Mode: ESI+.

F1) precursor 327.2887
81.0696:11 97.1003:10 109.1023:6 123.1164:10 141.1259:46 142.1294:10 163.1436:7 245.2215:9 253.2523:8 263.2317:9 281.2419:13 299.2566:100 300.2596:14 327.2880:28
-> C20H39O3+; most likely C20H38O3 as [M+H]+. No structure assigned. (p = 0.96). Eluted at 637 s.
Peaks: m/z 81.0696 C6H9+ | m/z 97.1003 C7H13+ | m/z 123.1164 C9H15+ | m/z 141.1259 C9H17O+ | m/z 253.2523 C17H33O+ loss of C3H6O2 | m/z 299.2566 C18H35O3+ loss of C2H4 | m/z 327.2880 C20H39O3+ precursor
Structure candidates for C20H38O3 [M+H]+, most likely first: ethyl 10-oxooctadecanoate, CCCCCCCCC(=O)CCCCCCCCC(=O)OCC, p=25% | something else, p=75%

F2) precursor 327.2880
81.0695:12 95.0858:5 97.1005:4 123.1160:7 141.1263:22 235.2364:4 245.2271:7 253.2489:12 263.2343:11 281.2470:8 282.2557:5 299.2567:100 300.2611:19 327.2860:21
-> C20H39O3+; most likely C20H38O3 as [M+H]+. No structure assigned. (p = 0.97). Eluted at 638 s.
Peaks: m/z 81.0695 C6H9+ | m/z 95.0858 C7H11+ | m/z 123.1160 C9H15+ | m/z 141.1263 C9H17O+ | m/z 245.2271 C18H29+ loss of C2H10O3 | m/z 253.2489 C17H33O+ loss of C3H6O2 | m/z 263.2343 C18H31O+ loss of C2H8O2 | m/z 281.2470 C18H33O2+ loss of C2H6O | m/z 299.2567 C18H35O3+ loss of C2H4 | m/z 327.2860 C20H39O3+ precursor
Structure candidates for C20H38O3 [M+H]+, most likely first: ethyl 10-oxooctadecanoate, CCCCCCCCC(=O)CCCCCCCCC(=O)OCC, p=25% | something else, p=75%

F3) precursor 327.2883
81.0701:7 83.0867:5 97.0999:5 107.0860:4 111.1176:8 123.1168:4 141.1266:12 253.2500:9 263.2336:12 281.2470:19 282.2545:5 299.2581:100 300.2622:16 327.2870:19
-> C20H39O3+; most likely C20H38O3 as [M+H]+. No structure assigned. (p = 0.97). Eluted at 639 s.
Peaks: m/z 81.0701 C6H9+ | m/z 97.0999 C7H13+ | m/z 107.0860 C8H11+ | m/z 111.1176 C8H15+ | m/z 123.1168 C9H15+ | m/z 141.1266 C9H17O+ | m/z 253.2500 C17H33O+ loss of C3H6O2 | m/z 263.2336 C18H31O+ loss of C2H8O2 | m/z 281.2470 C18H33O2+ loss of C2H6O | m/z 299.2581 C18H35O3+ loss of C2H4 | m/z 327.2870 C20H39O3+ precursor
Structure candidates for C20H38O3 [M+H]+, most likely first: ethyl 10-oxooctadecanoate, CCCCCCCCC(=O)CCCCCCCCC(=O)OCC, p=25% | something else, p=75%

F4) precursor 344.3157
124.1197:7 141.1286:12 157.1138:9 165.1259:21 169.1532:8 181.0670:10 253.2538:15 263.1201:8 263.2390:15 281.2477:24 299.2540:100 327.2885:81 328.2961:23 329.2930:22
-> C20H42NO3+; most likely C20H38O3 as [M+NH4]+. No structure assigned. Class: Fatty Acyls. (p = 0.91). Eluted at 639 s.
Peaks: m/z 165.1259 C11H17O+ | m/z 281.2477 C18H33O2+ loss of C2H9NO | m/z 299.2540 C18H35O3+ loss of C2H7N | m/z 327.2885 C20H39O3+ loss of NH3
Structure candidates for C20H38O3 [M+NH4]+, most likely first: ethyl 10-oxooctadecanoate, CCCCCCCCC(=O)CCCCCCCCC(=O)OCC, p=15% | something else, p=85%

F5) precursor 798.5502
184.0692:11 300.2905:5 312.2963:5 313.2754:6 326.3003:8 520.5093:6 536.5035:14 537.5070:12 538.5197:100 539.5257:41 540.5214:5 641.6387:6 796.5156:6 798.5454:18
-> C40H81NO12P+; most likely C40H80NO12P as [M+H]+. No structure assigned. Class: Sphingolipids. (p = 0.91). Eluted at 655 s.
Peaks: m/z 300.2905 C18H38NO2+ | m/z 520.5093 C34H66NO2+ | m/z 536.5035 C34H66NO3+ | m/z 538.5197 C34H68NO3+ | m/z 798.5454 C40H81NO12P+ precursor

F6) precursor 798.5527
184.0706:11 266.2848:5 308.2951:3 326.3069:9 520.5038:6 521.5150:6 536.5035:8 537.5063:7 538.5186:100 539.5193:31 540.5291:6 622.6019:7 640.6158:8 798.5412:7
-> C40H81NO12P+; most likely C40H80NO12P as [M+H]+. No structure assigned. Class: Sphingolipids. (p = 0.92). Eluted at 656 s.
Peaks: m/z 266.2848 C18H36N+ | m/z 520.5038 C34H66NO2+ | m/z 536.5035 C34H66NO3+ | m/z 538.5186 C34H68NO3+ | m/z 540.5291 C34H70NO3+ | m/z 798.5412 C40H81NO12P+ precursor

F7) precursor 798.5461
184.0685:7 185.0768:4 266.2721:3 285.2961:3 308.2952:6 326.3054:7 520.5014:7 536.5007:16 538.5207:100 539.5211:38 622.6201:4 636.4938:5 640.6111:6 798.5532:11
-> C40H81NO12P+; most likely C40H80NO12P as [M+H]+. No structure assigned. Class: Sphingolipids. (p = 0.92). Eluted at 664 s.
Peaks: m/z 308.2952 C20H38NO+ | m/z 326.3054 C20H40NO2+ | m/z 536.5007 C34H66NO3+ | m/z 636.4938 C34H71NO7P+ | m/z 798.5532 C40H81NO12P+ precursor

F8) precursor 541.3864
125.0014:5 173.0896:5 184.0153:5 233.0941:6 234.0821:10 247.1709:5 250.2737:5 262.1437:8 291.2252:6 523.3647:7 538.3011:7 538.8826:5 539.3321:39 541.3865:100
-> Unknown. Eluted at 664 s.

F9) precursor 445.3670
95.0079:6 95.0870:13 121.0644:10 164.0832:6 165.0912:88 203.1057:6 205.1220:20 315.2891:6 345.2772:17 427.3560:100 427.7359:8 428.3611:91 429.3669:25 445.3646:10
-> Ion formula C29H49O3+; adduct and structure open. Class: Prenol lipids. (p = 1.00). Eluted at 669 s.
Peaks: m/z 121.0644 C8H9O+ | m/z 165.0912 C10H13O2+ | m/z 203.1057 C13H15O2+ | m/z 205.1220 C13H17O2+ | m/z 315.2891 C19H39O3+ | m/z 345.2772 C23H37O2+ | m/z 427.3560 C29H47O2+ loss of H2O | m/z 445.3646 C29H49O3+ precursor

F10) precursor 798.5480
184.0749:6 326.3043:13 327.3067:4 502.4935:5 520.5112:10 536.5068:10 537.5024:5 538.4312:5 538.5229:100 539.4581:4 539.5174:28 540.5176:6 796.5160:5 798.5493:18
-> C40H81NO12P+; most likely C40H80NO12P as [M+H]+. No structure assigned. Class: Sphingolipids. (p = 0.91). Eluted at 672 s.
Peaks: m/z 184.0749 C12H10NO+ | m/z 326.3043 C20H40NO2+ | m/z 502.4935 C34H64NO+ | m/z 537.5024 C38H65O+ | m/z 538.4312 C28H60NO8+ | m/z 539.4581 C33H64O3P+ | m/z 539.5174 C38H67O+ | m/z 798.5493 C40H81NO12P+ precursor

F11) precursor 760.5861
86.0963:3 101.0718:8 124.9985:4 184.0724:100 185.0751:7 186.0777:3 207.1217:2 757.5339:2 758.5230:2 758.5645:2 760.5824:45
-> Lipid: PC 34:1 (C42H82NO8P, [M+H]+). Eluted at 680 s.
Peaks: m/z 124.9985 C2H6O4P+ | m/z 184.0724 C5H15NO4P+ | m/z 760.5824 C42H83NO8P+ precursor

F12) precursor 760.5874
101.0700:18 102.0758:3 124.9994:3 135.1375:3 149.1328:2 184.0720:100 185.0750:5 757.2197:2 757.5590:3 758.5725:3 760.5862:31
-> PC 34:1, C42H82NO8P, [M+H]+; phosphatidylcholine by its class-specific fragments. Eluted at 682 s.
Peaks: m/z 184.0720 C5H15NO4P+ | m/z 760.5862 C42H83NO8P+ precursor

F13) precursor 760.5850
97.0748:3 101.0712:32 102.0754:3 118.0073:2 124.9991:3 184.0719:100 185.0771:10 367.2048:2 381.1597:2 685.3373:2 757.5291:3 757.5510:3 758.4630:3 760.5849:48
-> phosphatidylcholine; PC 34:1; C42H82NO8P; [M+H]+. Eluted at 683 s.
Peaks: m/z 184.0719 C5H15NO4P+ | m/z 760.5849 C42H83NO8P+ precursor

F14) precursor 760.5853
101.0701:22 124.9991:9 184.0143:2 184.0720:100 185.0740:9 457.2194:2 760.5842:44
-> Fragments are those of a phosphatidylcholine. Mass fits PC 34:1, C42H82NO8P, as [M+H]+. Eluted at 684 s.
Peaks: m/z 124.9991 C2H6O4P+ | m/z 184.0720 C5H15NO4P+ | m/z 760.5842 C42H83NO8P+ precursor

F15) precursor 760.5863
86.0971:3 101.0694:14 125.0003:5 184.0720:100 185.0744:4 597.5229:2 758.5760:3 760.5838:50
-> Level 3: PC 34:1 | C42H82NO8P | [M+H]+. Eluted at 685 s.
Peaks: m/z 125.0003 C2H6O4P+ | m/z 184.0720 C5H15NO4P+ | m/z 760.5838 C42H83NO8P+ precursor

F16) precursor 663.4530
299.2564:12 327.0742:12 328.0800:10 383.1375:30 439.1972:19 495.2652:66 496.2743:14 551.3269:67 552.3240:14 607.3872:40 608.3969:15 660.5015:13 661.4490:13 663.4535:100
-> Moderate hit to Tris(2,4-di-tert-butylphenyl)phosphate, CC(C)(C)c1cc(C(C)(C)C)ccc1OP(=O)(Oc1ccc(C(C)(C)C)cc1C(C)(C)C)Oc1ccc(C(C)(C)C)cc1C(C)(C)C; C42H63O4P as [M+H]+. The formula is firmer than the structure. Class: Organic acids and derivatives / Organic phosphoric acids and derivatives. Eluted at 692 s.
Peaks: m/z 327.0742 C18H16O4P+ | m/z 383.1375 C22H24O4P+ | m/z 495.2652 C30H40O4P+ | m/z 551.3269 C34H48O4P+ | m/z 607.3872 C38H56O4P+ loss of C4H8 | m/z 663.4535 C42H64O4P+ precursor

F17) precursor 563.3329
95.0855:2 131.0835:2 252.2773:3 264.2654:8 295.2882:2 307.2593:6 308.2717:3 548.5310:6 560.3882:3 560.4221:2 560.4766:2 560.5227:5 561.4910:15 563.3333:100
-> Unassigned. Eluted at 695 s.

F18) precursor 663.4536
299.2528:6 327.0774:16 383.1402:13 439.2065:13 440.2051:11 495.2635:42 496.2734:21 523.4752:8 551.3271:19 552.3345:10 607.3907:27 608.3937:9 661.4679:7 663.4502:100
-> Formula C42H63O4P, ion [M+H]+. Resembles Tris(2,4-di-tert-butylphenyl)phosphate (CC(C)(C)c1ccc(OP(=O)(Oc2ccc(C(C)(C)C)cc2C(C)(C)C)Oc2ccc(C(C)(C)C)cc2C(C)(C)C)c(C(C)(C)C)c1) but not peak for peak; possibly an isomer. (Organic phosphoric acids and derivatives). Eluted at 697 s.
Peaks: m/z 383.1402 C22H24O4P+ | m/z 495.2635 C30H40O4P+ | m/z 551.3271 C34H48O4P+ | m/z 607.3907 C38H56O4P+ loss of C4H8 | m/z 663.4502 C42H64O4P+ precursor

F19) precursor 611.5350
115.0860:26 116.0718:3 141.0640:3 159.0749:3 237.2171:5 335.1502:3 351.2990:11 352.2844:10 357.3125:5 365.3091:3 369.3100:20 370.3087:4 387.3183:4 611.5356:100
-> C36H71N2O5+; most likely C36H70N2O5 as [M+H]+. No structure assigned. Class: Carboxylic acids and derivatives. (p = 0.95). Eluted at 710 s.
Peaks: m/z 115.0860 C5H11N2O+ | m/z 141.0640 C6H9N2O2+ | m/z 159.0749 C6H11N2O3+ | m/z 351.2990 C21H39N2O2+ | m/z 352.2844 C21H38NO3+ | m/z 357.3125 C20H41N2O3+ | m/z 369.3100 C21H41N2O3+ | m/z 387.3183 C21H43N2O4+ | m/z 611.5356 C36H71N2O5+ precursor
Structure candidates for C36H70N2O5 [M+H]+, most likely first: CCCCCCCCCCCCCC(CC(=O)NC(CCCN)C(=O)O)OC(=O)CCCCCCCCCCCC(C)C (in silico), p=8% | CCCCCCCCCCCCCCC(=O)OC(CCCCCCCCCCCCC)CC(=O)NC(CCCN)C(=O)O (in silico), p=3% | CC(C)CCCCCCCCCCCC(=O)OC(CCCCCCCCCCC(C)C)CC(=O)NC(CCCN)C(=O)O (in silico), p=3% | something else, p=86%

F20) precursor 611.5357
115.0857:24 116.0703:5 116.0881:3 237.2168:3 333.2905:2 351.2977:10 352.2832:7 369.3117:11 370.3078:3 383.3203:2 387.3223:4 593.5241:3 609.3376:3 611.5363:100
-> C36H71N2O5+; most likely C36H70N2O5 as [M+H]+. No structure assigned. Class: Carboxylic acids and derivatives. (p = 0.96). Eluted at 711 s.
Peaks: m/z 115.0857 C5H11N2O+ | m/z 116.0703 C5H10NO2+ | m/z 333.2905 C21H37N2O+ | m/z 351.2977 C21H39N2O2+ | m/z 352.2832 C21H38NO3+ | m/z 369.3117 C21H41N2O3+ | m/z 387.3223 C21H43N2O4+ | m/z 593.5241 C36H69N2O4+ loss of H2O | m/z 611.5363 C36H71N2O5+ precursor
Structure candidates for C36H70N2O5 [M+H]+, most likely first: CCCCCCCCCCCCCC(CC(=O)NC(CCCN)C(=O)O)OC(=O)CCCCCCCCCCCC(C)C (in silico), p=8% | CCCCCCCCCCCCCCC(=O)OC(CCCCCCCCCCCCC)CC(=O)NC(CCCN)C(=O)O (in silico), p=3% | CC(C)CCCCCCCCCCCC(=O)OC(CCCCCCCCCCC(C)C)CC(=O)NC(CCCN)C(=O)O (in silico), p=3% | something else, p=86%

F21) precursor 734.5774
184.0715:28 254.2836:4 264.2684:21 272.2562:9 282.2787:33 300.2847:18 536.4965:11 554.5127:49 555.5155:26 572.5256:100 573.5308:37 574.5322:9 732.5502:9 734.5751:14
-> C40H80NO10+; most likely C40H79NO10 as [M+H]+. No structure assigned. Class: Sphingolipids. (p = 0.97). Eluted at 712 s.
Peaks: m/z 254.2836 C17H36N+ | m/z 264.2684 C18H34N+ | m/z 272.2562 C16H34NO2+ | m/z 282.2787 C18H36NO+ | m/z 536.4965 C34H66NO3+ | m/z 554.5127 C34H68NO4+ | m/z 555.5155 C38H67O2+ | m/z 572.5256 C34H70NO5+ | m/z 734.5751 C40H80NO10+ precursor

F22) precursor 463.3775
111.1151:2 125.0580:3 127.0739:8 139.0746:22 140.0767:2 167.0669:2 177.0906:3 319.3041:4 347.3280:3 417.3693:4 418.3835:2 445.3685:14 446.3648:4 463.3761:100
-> Ion formula C29H51O4+; adduct and structure open. (p = 0.99). Eluted at 712 s.
Peaks: m/z 111.1151 C8H15+ | m/z 125.0580 C7H9O2+ | m/z 127.0739 C7H11O2+ | m/z 139.0746 C8H11O2+ | m/z 177.0906 C11H13O2+ | m/z 347.3280 C24H43O+ | m/z 417.3693 C28H49O2+ loss of CH2O2 | m/z 445.3685 C29H49O3+ loss of H2O | m/z 463.3761 C29H51O4+ precursor

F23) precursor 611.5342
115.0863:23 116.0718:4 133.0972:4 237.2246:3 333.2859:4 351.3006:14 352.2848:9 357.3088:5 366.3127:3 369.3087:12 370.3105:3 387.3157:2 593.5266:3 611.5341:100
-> C36H71N2O5+; most likely C36H70N2O5 as [M+H]+. No structure assigned. Class: Carboxylic acids and derivatives. (p = 0.96). Eluted at 713 s.
Peaks: m/z 115.0863 C5H11N2O+ | m/z 133.0972 C5H13N2O2+ | m/z 351.3006 C21H39N2O2+ | m/z 352.2848 C21H38NO3+ | m/z 357.3088 C20H41N2O3+ | m/z 369.3087 C21H41N2O3+ | m/z 593.5266 C36H69N2O4+ loss of H2O | m/z 611.5341 C36H71N2O5+ precursor
Structure candidates for C36H70N2O5 [M+H]+, most likely first: CCCCCCCCCCCCCC(CC(=O)NC(CCCN)C(=O)O)OC(=O)CCCCCCCCCCCC(C)C (in silico), p=8% | CCCCCCCCCCCCCCC(=O)OC(CCCCCCCCCCCCC)CC(=O)NC(CCCN)C(=O)O (in silico), p=3% | CC(C)CCCCCCCCCCCC(=O)OC(CCCCCCCCCCC(C)C)CC(=O)NC(CCCN)C(=O)O (in silico), p=3% | something else, p=86%

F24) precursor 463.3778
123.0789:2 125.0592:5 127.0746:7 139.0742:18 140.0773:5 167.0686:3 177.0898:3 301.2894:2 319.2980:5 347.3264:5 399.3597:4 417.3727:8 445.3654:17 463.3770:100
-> Ion formula C29H51O4+; adduct and structure open. (p = 0.99). Eluted at 713 s.
Peaks: m/z 123.0789 C8H11O+ | m/z 125.0592 C7H9O2+ | m/z 127.0746 C7H11O2+ | m/z 139.0742 C8H11O2+ | m/z 167.0686 C9H11O3+ | m/z 177.0898 C11H13O2+ | m/z 301.2894 C22H37+ | m/z 319.2980 C22H39O+ | m/z 347.3264 C24H43O+ | m/z 399.3597 C28H47O+ loss of CH2O2 + H2O | m/z 417.3727 C28H49O2+ loss of CH2O2 | m/z 445.3654 C29H49O3+ loss of H2O | m/z 463.3770 C29H51O4+ precursor

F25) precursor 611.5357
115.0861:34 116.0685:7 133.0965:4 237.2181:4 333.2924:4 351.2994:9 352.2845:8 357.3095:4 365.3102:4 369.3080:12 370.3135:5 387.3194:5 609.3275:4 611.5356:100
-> C36H71N2O5+; most likely C36H70N2O5 as [M+H]+. No structure assigned. Class: Carboxylic acids and derivatives. (p = 0.95). Eluted at 713 s.
Peaks: m/z 115.0861 C5H11N2O+ | m/z 133.0965 C5H13N2O2+ | m/z 237.2181 C16H29O+ | m/z 351.2994 C21H39N2O2+ | m/z 352.2845 C21H38NO3+ | m/z 357.3095 C20H41N2O3+ | m/z 369.3080 C21H41N2O3+ | m/z 387.3194 C21H43N2O4+ | m/z 611.5356 C36H71N2O5+ precursor
Structure candidates for C36H70N2O5 [M+H]+, most likely first: CCCCCCCCCCCCCC(CC(=O)NC(CCCN)C(=O)O)OC(=O)CCCCCCCCCCCC(C)C (in silico), p=8% | CCCCCCCCCCCCCCC(=O)OC(CCCCCCCCCCCCC)CC(=O)NC(CCCN)C(=O)O (in silico), p=3% | CC(C)CCCCCCCCCCCC(=O)OC(CCCCCCCCCCC(C)C)CC(=O)NC(CCCN)C(=O)O (in silico), p=3% | something else, p=86%

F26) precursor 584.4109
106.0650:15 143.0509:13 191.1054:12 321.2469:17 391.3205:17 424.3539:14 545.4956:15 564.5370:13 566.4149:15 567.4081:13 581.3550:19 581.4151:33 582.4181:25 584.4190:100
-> Unassigned. Eluted at 733 s.

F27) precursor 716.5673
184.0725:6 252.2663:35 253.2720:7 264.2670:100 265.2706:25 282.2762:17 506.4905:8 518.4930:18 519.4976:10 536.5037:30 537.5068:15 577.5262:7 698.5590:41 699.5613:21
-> C40H78NO9+; most likely C40H77NO9 as [M+H]+. No structure assigned. Class: Sphingolipids. (p = 0.97). Eluted at 739 s.
Peaks: m/z 252.2663 C17H34N+ | m/z 264.2670 C18H34N+ | m/z 282.2762 C18H36NO+ | m/z 506.4905 C33H64NO2+ | m/z 518.4930 C34H64NO2+ | m/z 536.5037 C34H66NO3+ | m/z 698.5590 C40H76NO8+ loss of H2O

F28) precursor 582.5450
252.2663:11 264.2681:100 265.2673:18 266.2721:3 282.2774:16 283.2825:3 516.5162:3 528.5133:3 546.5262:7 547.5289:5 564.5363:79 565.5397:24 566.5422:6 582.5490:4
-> C36H72NO4+; most likely C36H71NO4 as [M+H]+. No structure assigned. Class: Sphingolipids. (p = 1.00). Eluted at 741 s.
Peaks: m/z 252.2663 C17H34N+ | m/z 264.2681 C18H34N+ | m/z 282.2774 C18H36NO+ | m/z 546.5262 C36H68NO2+ loss of 2 H2O | m/z 564.5363 C36H70NO3+ loss of H2O | m/z 582.5490 C36H72NO4+ precursor

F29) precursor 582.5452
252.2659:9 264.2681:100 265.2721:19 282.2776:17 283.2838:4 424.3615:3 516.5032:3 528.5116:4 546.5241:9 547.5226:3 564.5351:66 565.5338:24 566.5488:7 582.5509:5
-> C36H72NO4+; most likely C36H71NO4 as [M+H]+. No structure assigned. Class: Sphingolipids. (p = 0.98). Eluted at 742 s.
Peaks: m/z 252.2659 C17H34N+ | m/z 264.2681 C18H34N+ | m/z 282.2776 C18H36NO+ | m/z 546.5241 C36H68NO2+ loss of 2 H2O | m/z 564.5351 C36H70NO3+ loss of H2O

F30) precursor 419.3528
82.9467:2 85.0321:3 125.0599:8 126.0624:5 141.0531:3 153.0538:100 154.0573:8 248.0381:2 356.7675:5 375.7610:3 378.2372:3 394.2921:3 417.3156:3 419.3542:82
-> Unassigned. Eluted at 749 s.

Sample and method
Species: Mus musculus
Mass spectrometer: maXis
Study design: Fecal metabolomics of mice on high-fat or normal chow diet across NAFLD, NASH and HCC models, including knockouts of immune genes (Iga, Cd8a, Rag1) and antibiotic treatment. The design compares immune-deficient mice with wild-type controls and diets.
Material: feces
Method: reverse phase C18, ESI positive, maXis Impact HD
Health: obese only
Strain: C57Bl/6
Extract: ethanol-water (9:1)
Antibiotics: none
Treatment: high-fat diet
Genotype: wild type
Time: 6 months
Study: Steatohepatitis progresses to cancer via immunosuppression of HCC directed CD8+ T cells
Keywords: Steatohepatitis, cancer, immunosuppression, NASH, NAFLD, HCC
